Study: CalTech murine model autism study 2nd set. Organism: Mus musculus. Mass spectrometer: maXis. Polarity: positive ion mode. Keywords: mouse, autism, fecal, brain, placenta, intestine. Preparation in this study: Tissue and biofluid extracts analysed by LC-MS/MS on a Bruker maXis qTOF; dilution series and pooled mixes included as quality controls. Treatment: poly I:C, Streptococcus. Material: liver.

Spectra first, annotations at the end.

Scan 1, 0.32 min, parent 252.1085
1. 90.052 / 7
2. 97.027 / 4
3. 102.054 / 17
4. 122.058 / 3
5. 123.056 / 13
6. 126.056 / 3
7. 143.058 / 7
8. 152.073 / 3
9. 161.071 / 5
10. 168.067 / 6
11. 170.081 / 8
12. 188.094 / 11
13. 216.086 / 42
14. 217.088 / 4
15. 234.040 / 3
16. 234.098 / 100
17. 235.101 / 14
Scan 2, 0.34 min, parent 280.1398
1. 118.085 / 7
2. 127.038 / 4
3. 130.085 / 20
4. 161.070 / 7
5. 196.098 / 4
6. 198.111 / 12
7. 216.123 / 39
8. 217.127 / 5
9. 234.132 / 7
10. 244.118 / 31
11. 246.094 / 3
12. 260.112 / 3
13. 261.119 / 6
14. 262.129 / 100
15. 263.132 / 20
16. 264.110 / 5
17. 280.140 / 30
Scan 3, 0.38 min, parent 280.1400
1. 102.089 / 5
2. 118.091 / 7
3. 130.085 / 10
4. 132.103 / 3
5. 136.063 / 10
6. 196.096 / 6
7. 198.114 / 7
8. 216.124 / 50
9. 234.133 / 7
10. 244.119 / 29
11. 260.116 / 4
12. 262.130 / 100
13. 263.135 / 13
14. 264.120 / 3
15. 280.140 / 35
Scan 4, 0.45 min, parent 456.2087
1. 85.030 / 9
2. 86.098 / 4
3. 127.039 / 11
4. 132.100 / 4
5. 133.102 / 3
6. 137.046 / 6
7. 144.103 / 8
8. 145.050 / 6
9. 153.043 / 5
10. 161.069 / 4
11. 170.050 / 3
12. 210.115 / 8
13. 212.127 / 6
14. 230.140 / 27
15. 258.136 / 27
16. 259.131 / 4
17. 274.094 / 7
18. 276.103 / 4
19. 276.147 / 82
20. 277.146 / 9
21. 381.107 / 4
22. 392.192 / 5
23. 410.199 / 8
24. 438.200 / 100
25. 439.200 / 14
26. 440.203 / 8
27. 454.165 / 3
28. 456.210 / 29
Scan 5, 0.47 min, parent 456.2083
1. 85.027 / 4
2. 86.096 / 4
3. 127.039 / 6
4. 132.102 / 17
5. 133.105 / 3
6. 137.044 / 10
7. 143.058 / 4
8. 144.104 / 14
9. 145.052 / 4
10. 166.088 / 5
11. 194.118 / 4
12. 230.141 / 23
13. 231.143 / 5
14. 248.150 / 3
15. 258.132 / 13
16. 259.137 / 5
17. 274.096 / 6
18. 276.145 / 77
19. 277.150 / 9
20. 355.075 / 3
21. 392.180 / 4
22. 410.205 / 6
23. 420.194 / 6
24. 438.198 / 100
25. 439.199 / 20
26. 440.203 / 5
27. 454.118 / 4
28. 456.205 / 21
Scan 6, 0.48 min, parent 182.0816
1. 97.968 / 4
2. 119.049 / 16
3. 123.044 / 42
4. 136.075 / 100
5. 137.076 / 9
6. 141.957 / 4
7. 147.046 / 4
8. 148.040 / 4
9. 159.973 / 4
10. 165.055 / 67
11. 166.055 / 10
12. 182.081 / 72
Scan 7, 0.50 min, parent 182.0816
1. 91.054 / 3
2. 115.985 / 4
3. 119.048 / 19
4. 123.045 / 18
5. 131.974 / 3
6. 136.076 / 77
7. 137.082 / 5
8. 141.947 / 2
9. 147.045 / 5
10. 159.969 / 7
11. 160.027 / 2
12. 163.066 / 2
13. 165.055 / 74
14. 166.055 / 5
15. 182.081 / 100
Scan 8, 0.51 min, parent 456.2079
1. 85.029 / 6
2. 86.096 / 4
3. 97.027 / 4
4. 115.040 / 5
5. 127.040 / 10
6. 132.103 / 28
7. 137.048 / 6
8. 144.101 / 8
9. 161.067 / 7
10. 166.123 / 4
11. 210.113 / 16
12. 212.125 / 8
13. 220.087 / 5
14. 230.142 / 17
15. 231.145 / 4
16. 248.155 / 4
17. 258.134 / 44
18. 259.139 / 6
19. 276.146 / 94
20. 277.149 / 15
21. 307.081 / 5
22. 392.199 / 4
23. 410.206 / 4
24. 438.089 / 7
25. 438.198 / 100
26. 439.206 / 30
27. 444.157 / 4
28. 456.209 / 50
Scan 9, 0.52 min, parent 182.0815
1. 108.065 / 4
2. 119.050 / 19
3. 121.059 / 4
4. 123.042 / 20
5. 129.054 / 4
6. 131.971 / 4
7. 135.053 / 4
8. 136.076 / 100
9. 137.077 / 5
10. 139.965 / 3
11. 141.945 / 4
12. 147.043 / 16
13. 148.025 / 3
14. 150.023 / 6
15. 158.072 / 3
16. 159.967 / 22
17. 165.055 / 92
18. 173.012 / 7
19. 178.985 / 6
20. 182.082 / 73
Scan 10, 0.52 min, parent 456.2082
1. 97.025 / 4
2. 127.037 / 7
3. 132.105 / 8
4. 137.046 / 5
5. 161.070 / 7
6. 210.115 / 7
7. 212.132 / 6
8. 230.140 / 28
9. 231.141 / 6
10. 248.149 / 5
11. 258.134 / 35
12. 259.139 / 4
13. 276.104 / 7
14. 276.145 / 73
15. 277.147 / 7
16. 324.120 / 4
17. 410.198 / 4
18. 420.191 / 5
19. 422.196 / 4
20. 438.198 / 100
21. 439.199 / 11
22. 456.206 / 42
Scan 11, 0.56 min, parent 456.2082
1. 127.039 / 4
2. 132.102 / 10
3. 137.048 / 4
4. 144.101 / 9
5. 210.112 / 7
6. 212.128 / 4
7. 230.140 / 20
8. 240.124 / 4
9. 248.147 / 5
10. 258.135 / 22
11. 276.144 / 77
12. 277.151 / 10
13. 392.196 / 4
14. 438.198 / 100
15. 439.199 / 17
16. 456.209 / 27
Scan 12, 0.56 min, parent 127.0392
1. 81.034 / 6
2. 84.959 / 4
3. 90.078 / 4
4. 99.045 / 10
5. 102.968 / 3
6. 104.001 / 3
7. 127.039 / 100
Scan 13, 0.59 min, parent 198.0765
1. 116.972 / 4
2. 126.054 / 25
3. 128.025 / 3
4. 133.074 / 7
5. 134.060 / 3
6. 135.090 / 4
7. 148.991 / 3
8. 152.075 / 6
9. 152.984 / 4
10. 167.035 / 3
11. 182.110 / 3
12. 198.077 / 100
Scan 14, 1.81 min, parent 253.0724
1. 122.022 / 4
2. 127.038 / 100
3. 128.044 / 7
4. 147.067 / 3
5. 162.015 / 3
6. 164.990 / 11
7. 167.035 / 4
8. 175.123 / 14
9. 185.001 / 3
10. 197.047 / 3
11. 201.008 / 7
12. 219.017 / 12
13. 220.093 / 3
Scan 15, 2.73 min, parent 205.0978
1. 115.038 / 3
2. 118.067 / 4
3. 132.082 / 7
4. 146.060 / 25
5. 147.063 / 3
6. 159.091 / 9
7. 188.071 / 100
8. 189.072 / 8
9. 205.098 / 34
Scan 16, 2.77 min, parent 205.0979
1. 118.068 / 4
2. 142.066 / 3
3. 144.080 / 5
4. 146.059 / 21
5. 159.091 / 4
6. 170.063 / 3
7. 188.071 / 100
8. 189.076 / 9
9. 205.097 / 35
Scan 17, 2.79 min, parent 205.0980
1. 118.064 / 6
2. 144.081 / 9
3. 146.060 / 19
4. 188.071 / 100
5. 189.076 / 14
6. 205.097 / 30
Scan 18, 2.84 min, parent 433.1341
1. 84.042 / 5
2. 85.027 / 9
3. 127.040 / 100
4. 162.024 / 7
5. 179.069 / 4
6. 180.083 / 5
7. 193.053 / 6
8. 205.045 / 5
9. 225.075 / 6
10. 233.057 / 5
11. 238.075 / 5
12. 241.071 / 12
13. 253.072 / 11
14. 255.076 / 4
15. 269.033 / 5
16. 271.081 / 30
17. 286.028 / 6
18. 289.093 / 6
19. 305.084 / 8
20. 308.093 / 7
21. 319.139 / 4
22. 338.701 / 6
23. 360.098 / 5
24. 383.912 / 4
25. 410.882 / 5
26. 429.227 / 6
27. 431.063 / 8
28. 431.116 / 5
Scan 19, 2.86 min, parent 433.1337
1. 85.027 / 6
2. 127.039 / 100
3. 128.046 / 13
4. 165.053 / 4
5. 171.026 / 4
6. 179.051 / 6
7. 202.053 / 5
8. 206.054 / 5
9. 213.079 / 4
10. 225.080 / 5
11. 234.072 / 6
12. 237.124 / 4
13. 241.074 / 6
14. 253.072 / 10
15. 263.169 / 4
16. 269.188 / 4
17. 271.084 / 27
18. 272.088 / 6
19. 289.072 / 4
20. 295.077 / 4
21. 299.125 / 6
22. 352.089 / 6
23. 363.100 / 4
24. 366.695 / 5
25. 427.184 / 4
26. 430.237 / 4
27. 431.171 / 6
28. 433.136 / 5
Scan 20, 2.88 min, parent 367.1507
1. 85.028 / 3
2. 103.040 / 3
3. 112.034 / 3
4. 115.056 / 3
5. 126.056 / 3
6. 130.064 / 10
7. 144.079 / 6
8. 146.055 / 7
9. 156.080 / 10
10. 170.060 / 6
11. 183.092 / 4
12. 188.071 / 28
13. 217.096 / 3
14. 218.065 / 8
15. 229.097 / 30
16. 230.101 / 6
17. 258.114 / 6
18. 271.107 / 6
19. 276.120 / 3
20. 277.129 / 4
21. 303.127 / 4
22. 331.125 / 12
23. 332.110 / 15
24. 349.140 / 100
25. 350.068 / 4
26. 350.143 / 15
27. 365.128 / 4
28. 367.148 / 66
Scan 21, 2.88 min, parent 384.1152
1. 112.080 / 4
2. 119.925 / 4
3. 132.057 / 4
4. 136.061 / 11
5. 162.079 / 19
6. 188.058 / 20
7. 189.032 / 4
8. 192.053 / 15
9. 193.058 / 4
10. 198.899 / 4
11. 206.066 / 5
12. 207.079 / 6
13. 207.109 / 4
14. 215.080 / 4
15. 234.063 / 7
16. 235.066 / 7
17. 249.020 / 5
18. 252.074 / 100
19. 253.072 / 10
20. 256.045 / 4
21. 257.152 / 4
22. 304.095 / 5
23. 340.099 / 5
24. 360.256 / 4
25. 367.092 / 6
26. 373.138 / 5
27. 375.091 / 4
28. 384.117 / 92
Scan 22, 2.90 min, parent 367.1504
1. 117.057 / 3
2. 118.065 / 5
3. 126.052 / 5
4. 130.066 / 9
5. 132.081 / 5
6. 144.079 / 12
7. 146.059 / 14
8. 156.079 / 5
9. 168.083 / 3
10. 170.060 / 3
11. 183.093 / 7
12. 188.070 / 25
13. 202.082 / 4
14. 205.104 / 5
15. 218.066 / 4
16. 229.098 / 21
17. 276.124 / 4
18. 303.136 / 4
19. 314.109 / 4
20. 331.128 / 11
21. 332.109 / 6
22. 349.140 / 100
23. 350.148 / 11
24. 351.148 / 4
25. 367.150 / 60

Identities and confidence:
1 (252.1085): C9H18NO7+; most likely C9H17NO7 as [M+H]+. No structure assigned. Likely class: Carboxylic acids and derivatives. Estimated probability 0.96.
Candidates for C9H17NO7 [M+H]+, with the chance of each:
21% N-(1-Deoxy-1-fructosyl)alanine, CC(NCC1(O)OC(CO)C(O)C1O)C(=O)O
16% N-(1-deoxy-fructopyranos-1-yl)-alanine betaine, CC(NCC1(O)OCC(O)C(O)C1O)C(=O)O
14% CC(NC(C=O)C(O)C(O)C(O)CO)C(=O)O
4% CC(NCC(=O)C(O)C(O)C(O)CO)C(=O)O
45% none of these
Peak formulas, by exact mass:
m/z 234.098 C9H16NO6+ loss of H2O
m/z 216.086 C9H14NO5+ loss of 2 H2O
m/z 170.081 C8H12NO3+ loss of CH6O4
m/z 102.054 C4H8NO2+
2 (280.1398): C11H22NO7+; most likely C11H21NO7 as [M+H]+. No structure assigned. Likely class: Carboxylic acids and derivatives.
Candidates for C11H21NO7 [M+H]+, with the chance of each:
15% N-(1-Deoxy-1-fructosyl)valine, CC(C)C(NCC1(O)OC(CO)C(O)C1O)C(=O)O
8% CC(C)C(NCC(=O)C(O)C(O)C(O)CO)C(=O)O
7% N-(1-deoxy-fructopyranos-1-yl)-valine betaine, CC(C)C(NCC1(O)OCC(O)C(O)C1O)C(=O)O
70% none of these
Peak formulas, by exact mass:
m/z 280.140 C11H22NO7+ precursor
m/z 264.110 C10H18NO7+ loss of CH4
m/z 262.129 C11H20NO6+ loss of H2O
m/z 244.118 C11H18NO5+ loss of 2 H2O
m/z 234.132 C10H20NO5+ loss of CH2O2
m/z 216.123 C10H18NO4+ loss of CH2O2 + H2O
m/z 127.038 C6H7O3+
3 (280.1400): C11H22NO7+; most likely C11H21NO7 as [M+H]+. No structure assigned. Likely class: Carboxylic acids and derivatives.
Candidates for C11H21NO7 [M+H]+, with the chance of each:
15% N-(1-Deoxy-1-fructosyl)valine, CC(C)C(NCC1(O)OC(CO)C(O)C1O)C(=O)O
8% CC(C)C(NCC(=O)C(O)C(O)C(O)CO)C(=O)O
7% N-(1-deoxy-fructopyranos-1-yl)-valine betaine, CC(C)C(NCC1(O)OCC(O)C(O)C1O)C(=O)O
70% none of these
Peak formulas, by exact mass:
m/z 280.140 C11H22NO7+ precursor
m/z 262.130 C11H20NO6+ loss of H2O
m/z 244.119 C11H18NO5+ loss of 2 H2O
m/z 234.133 C10H20NO5+ loss of CH2O2
m/z 216.124 C10H18NO4+ loss of CH2O2 + H2O
m/z 196.096 C10H14NO3+ loss of CH8O4
m/z 130.085 C6H12NO2+
4 (456.2087): C18H34NO12+; most likely C18H33NO12 as [M+H]+. No structure assigned.
Candidates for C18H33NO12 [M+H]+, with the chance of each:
30% CC(C)CC(NCC1(O)OCC(O)C(OC2OC(CO)C(O)C(O)C2O)C1O)C(=O)O
20% CC(C)CC(NCC1(O)OC(CO)C(OC2OC(CO)C(O)C(O)C2O)C1O)C(=O)O
50% none of these
Peak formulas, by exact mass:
m/z 456.210 C18H34NO12+ precursor
m/z 438.200 C18H32NO11+ loss of H2O
m/z 392.192 C17H30NO9+ loss of CH2O2 + H2O
m/z 276.147 C12H22NO6+
m/z 230.140 C11H20NO4+
m/z 212.127 C11H18NO3+
m/z 145.050 C6H9O4+
m/z 144.103 C7H14NO2+
m/z 127.039 C6H7O3+
m/z 85.030 C4H5O2+
5 (456.2083): C18H34NO12+; most likely C18H33NO12 as [M+H]+. No structure assigned. Estimated probability 0.94.
Candidates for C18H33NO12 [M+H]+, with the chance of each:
30% CC(C)CC(NCC1(O)OCC(O)C(OC2OC(CO)C(O)C(O)C2O)C1O)C(=O)O
20% CC(C)CC(NCC1(O)OC(CO)C(OC2OC(CO)C(O)C(O)C2O)C1O)C(=O)O
50% none of these
Peak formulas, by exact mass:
m/z 456.205 C18H34NO12+ precursor
m/z 438.198 C18H32NO11+ loss of H2O
m/z 410.205 C17H32NO10+ loss of CH2O2
m/z 392.180 C13H30NO12+ loss of C5H4
m/z 276.145 C12H22NO6+
m/z 258.132 C12H20NO5+
m/z 230.141 C11H20NO4+
m/z 166.088 C9H12NO2+
m/z 137.044 C4H9O5+
m/z 132.102 C6H14NO2+
m/z 127.039 C6H7O3+
6 (182.0816): Level 2: Tyrosine | C9H11NO3 | [M+H]+ | NC(Cc1ccc(O)cc1)C(=O)O.
Peak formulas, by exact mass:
m/z 182.081 C9H12NO3+ precursor
m/z 165.055 C9H9O3+ loss of NH3
m/z 136.075 C8H10NO+ loss of CH2O2
m/z 123.044 C7H7O2+ loss of C2H5NO
m/z 119.049 C8H7O+ loss of CH5NO2
7 (182.0816): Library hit: Tyrosine; C9H11NO3; [M+H]+; NC(Cc1ccc(O)cc1)C(=O)O. Class: Carboxylic acids and derivatives.
Peak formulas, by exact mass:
m/z 182.081 C9H12NO3+ precursor
m/z 165.055 C9H9O3+ loss of NH3
m/z 147.045 C9H7O2+ loss of H2O + NH3
m/z 136.076 C8H10NO+ loss of CH2O2
m/z 123.045 C7H7O2+ loss of C2H5NO
m/z 91.054 C7H7+ loss of C2H5NO3
8 (456.2079): C18H34NO12+; most likely C18H33NO12 as [M+H]+. No structure assigned.
Candidates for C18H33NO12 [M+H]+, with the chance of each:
30% CC(C)CC(NCC1(O)OCC(O)C(OC2OC(CO)C(O)C(O)C2O)C1O)C(=O)O
20% CC(C)CC(NCC1(O)OC(CO)C(OC2OC(CO)C(O)C(O)C2O)C1O)C(=O)O
50% none of these
Peak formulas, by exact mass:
m/z 456.209 C18H34NO12+ precursor
m/z 438.198 C18H32NO11+ loss of H2O
m/z 410.206 C17H32NO10+ loss of CH2O2
m/z 276.146 C12H22NO6+
m/z 258.134 C12H20NO5+
m/z 210.113 C11H16NO3+
m/z 166.123 C10H16NO+
m/z 144.101 C7H14NO2+
m/z 132.103 C6H14NO2+
m/z 127.040 C6H7O3+
m/z 115.040 C5H7O3+
m/z 86.096 C5H12N+
m/z 85.029 C4H5O2+
9 (182.0815): C9H11NO3, seen as [M+H]+. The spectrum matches Tyrosine, NC(Cc1ccc(O)cc1)C(=O)O (MSI level 2).
Peak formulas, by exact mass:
m/z 182.082 C9H12NO3+ precursor
m/z 165.055 C9H9O3+ loss of NH3
m/z 136.076 C8H10NO+ loss of CH2O2
m/z 119.050 C8H7O+ loss of CH5NO2
10 (456.2082): C18H34NO12+; most likely C18H33NO12 as [M+H]+. No structure assigned.
Candidates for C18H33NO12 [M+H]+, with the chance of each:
30% CC(C)CC(NCC1(O)OCC(O)C(OC2OC(CO)C(O)C(O)C2O)C1O)C(=O)O
20% CC(C)CC(NCC1(O)OC(CO)C(OC2OC(CO)C(O)C(O)C2O)C1O)C(=O)O
50% none of these
Peak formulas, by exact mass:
m/z 456.206 C18H34NO12+ precursor
m/z 438.198 C18H32NO11+ loss of H2O
m/z 276.145 C12H22NO6+
m/z 258.134 C12H20NO5+
m/z 248.149 C11H22NO5+
m/z 230.140 C11H20NO4+
11 (456.2082): C18H34NO12+; most likely C18H33NO12 as [M+H]+. No structure assigned. Estimated probability 0.96.
Candidates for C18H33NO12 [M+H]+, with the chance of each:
30% CC(C)CC(NCC1(O)OCC(O)C(OC2OC(CO)C(O)C(O)C2O)C1O)C(=O)O
20% CC(C)CC(NCC1(O)OC(CO)C(OC2OC(CO)C(O)C(O)C2O)C1O)C(=O)O
50% none of these
Peak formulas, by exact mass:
m/z 456.209 C18H34NO12+ precursor
m/z 438.198 C18H32NO11+ loss of H2O
m/z 276.144 C12H22NO6+
m/z 258.135 C12H20NO5+
m/z 230.140 C11H20NO4+
m/z 212.128 C11H18NO3+
m/z 210.112 C11H16NO3+
m/z 132.102 C6H14NO2+
m/z 127.039 C6H7O3+
12 (127.0392): Ion formula C6H7O3+; adduct and structure open. Another ion of the same compound would help confirm this.
Peak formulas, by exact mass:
m/z 127.039 C6H7O3+ precursor
m/z 99.045 C5H7O2+ loss of CO
m/z 81.034 C5H5O+ loss of CH2O2
13 (198.0765): C9H12NO4+; most likely C9H11NO4 as [M+H]+. No structure assigned.
Peak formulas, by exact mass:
m/z 198.077 C9H12NO4+ precursor
m/z 167.035 C8H7O4+ loss of CH5N
m/z 134.060 C8H8NO+ loss of CH2O2 + H2O
m/z 126.054 C6H8NO2+ loss of C3H4O2
14 (253.0724): Ion formula C12H13O6+; adduct and structure open.
Peak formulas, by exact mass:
m/z 167.035 C8H7O4+ loss of C4H6O2
m/z 127.038 C6H7O3+
15 (205.0978): [M+H]+ of Tryptophan (C11H12N2O2); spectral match. NC(Cc1c[nH]c2ccccc12)C(=O)O Could also be O=C(O)CNCc1c[nH]c2ccccc12.
Peak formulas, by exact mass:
m/z 205.098 C11H13N2O2+ precursor
m/z 188.071 C11H10NO2+ loss of NH3
m/z 159.091 C10H11N2+ loss of CH2O2
m/z 146.060 C9H8NO+ loss of C2H5NO
16 (205.0979): Tryptophan, C11H12N2O2, [M+H]+, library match (level 2). SMILES NC(Cc1c[nH]c2ccccc12)C(=O)O The spectrum does not separate it from O=C(O)CNCc1c[nH]c2ccccc12.
Peak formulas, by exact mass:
m/z 205.097 C11H13N2O2+ precursor
m/z 188.071 C11H10NO2+ loss of NH3
m/z 146.059 C9H8NO+ loss of C2H5NO
17 (205.0980): Ion formula C11H13N2O2+; adduct and structure open. Likely class: Indoles and derivatives. Estimated probability 1.00.
Peak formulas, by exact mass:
m/z 205.097 C11H13N2O2+ precursor
m/z 188.071 C11H10NO2+ loss of NH3
m/z 146.060 C9H8NO+ loss of C2H5NO
m/z 144.081 C10H10N+ loss of CH3NO2
m/z 118.064 C8H8N+ loss of C3H5NO2
18 (433.1341): C18H25O12+; most likely C18H24O12 as [M+H]+. No structure assigned. Estimated probability 0.91.
Peak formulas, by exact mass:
m/z 319.139 C14H23O8+
m/z 289.093 C12H17O8+
m/z 271.081 C12H15O7+
m/z 253.072 C12H13O6+
m/z 241.071 C11H13O6+
m/z 225.075 C11H13O5+
m/z 127.040 C6H7O3+
19 (433.1337): C18H25O12+; most likely C18H24O12 as [M+H]+. No structure assigned. Estimated probability 0.92.
Peak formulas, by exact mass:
m/z 433.136 C18H25O12+ precursor
m/z 253.072 C12H13O6+
m/z 127.039 C6H7O3+
20 (367.1507): C17H23N2O7+; most likely C17H22N2O7 as [M+H]+. No structure assigned. Estimated probability 0.93.
Peak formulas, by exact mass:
m/z 367.148 C17H23N2O7+ precursor
m/z 349.140 C17H21N2O6+ loss of H2O
m/z 271.107 C15H15N2O3+ loss of C2H8O4
m/z 258.114 C15H16NO3+
m/z 229.097 C13H13N2O2+
m/z 218.065 C8H12NO6+
m/z 188.071 C11H10NO2+
m/z 170.060 C11H8NO+
m/z 156.080 C11H10N+
m/z 130.064 C9H8N+
21 (384.1152): Formula C14H17N5O8, ion [M+H]+. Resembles S-N6-succinyladenosine (O=C(O)CC(Nc1ncnc2c1ncn2C1OC(CO)C(O)C1O)C(=O)O) but not peak for peak; possibly an isomer. Class: Nucleosides, nucleotides, and analogues / Purine nucleosides.
Peak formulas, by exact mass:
m/z 384.117 C14H18N5O8+ precursor
m/z 252.074 C9H10N5O4+
m/z 206.066 C7H12NO6+
m/z 188.058 C8H6N5O+
m/z 162.079 C7H8N5+
22 (367.1504): C17H23N2O7+; most likely C17H22N2O7 as [M+H]+. No structure assigned.
Candidates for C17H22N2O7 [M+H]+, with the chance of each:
15% 1-beta-D-Glucopyranosyl-L-tryptophan, NC(Cc1cn(C2OC(CO)C(O)C(O)C2O)c2ccccc12)C(=O)O
5% NC(Cc1c[nH]c2ccccc12)C(=O)OC1C(O)OC(CO)C(O)C1O
4% Tryptophan 2-C-mannoside, NC(Cc1c(C2OC(CO)C(O)C(O)C2O)[nH]c2ccccc12)C(=O)O
4% O=CC(NC(Cc1c[nH]c2ccccc12)C(=O)O)C(O)C(O)C(O)CO (in silico)
72% none of these
Peak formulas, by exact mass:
m/z 367.150 C17H23N2O7+ precursor
m/z 350.148 C17H22N2O6+•
m/z 349.140 C17H21N2O6+ loss of H2O
m/z 331.128 C17H19N2O5+ loss of 2 H2O
m/z 276.124 C15H18NO4+ loss of C2H5NO3
m/z 229.098 C13H13N2O2+
m/z 188.070 C11H10NO2+
m/z 183.093 C12H11N2+
m/z 132.081 C9H10N+
m/z 130.066 C9H8N+
m/z 118.065 C8H8N+
